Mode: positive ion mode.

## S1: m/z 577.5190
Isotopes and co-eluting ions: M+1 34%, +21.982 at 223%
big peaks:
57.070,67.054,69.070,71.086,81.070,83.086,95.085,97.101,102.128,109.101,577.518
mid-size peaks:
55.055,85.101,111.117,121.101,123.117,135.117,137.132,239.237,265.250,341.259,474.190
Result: Assigned ions: 95.085 C7H11+, 81.070 C6H9+, 57.070 C4H9+. The ion is C37H69O4+. RT 1563 s. CE 27.5.

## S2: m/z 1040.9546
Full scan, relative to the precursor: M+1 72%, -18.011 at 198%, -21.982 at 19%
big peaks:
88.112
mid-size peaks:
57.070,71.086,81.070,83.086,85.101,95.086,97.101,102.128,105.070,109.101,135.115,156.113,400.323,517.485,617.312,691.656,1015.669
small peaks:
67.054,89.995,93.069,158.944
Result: Fragments: 97.101 C7H13+, 95.086 C7H11+, 81.070 C6H9+. The ion is C67H126NO6+. Class: Glycerolipids. RT 1558 s. CE 27.5.

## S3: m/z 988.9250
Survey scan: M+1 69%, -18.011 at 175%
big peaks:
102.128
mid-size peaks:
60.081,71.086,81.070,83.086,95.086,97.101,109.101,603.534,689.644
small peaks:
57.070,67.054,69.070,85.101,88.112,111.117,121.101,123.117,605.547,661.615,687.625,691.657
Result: Fragments: 689.644 C45H85O4+, 603.534 C39H71O4+, 109.101 C8H13+, 97.101 C7H13+, 95.086 C7H11+, 81.070 C6H9+. The ion is C63H122NO6+. Class: Glycerolipids. RT 1559 s. CE 27.5.

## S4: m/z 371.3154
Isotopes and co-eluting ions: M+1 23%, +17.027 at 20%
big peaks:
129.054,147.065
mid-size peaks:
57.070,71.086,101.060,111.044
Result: Fragment formulas: 147.065 C6H11O4+, 129.054 C6H9O3+, 111.044 C6H7O2+. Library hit: Di(2-ethylhexyl) adipate; C22H42O4; [M+H]+; CCC(CCCC)COC(=O)CCCCC(=O)OCC(CC)CCCC. RT 1563 s. CE 27.5.

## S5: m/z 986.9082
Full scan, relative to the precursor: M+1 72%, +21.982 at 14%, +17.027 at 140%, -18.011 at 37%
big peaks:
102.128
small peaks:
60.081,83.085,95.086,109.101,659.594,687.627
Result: The ion is C63H120NO6+. Class: Glycerolipids. RT 1561 s. CE 27.5.

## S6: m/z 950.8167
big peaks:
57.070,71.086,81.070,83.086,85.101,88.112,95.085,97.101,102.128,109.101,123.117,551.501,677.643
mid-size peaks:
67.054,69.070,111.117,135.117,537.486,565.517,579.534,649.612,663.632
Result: Fragment formulas: 677.643 C44H85O4+, 95.085 C7H11+, 71.086 C5H11+, 57.070 C4H9+. The ion is C61H108NO6+. RT 1559 s. CE 27.5.

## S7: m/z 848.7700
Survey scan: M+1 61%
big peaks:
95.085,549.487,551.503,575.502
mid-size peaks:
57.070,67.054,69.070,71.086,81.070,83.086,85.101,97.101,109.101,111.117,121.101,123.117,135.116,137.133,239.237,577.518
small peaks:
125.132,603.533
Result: Fragment formulas: 575.502 C37H67O4+, 549.487 C35H65O4+, 95.085 C7H11+. [M+NH4]+ of TG 50:2, C53H98O6 (rule-based lipid annotation). Sum composition; the individual chains are not resolved. RT 1560 s. CE 27.5.

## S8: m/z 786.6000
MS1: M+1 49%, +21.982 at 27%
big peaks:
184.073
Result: The ion is C44H85NO8P+. Class: Glycerophospholipids. RT 1558 s. CE 27.5.

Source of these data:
Mass spectrometer: Thermo Q Exactive Orbitrap
This injection: run type: pooled QC; method: positive mode; chromatography: Reversed phase; Imtakt Cadenza CD-C18 (150 x 2.1mm, 3um); treatment: High Fat Diet; sample source: Heart; genotype: WT
Data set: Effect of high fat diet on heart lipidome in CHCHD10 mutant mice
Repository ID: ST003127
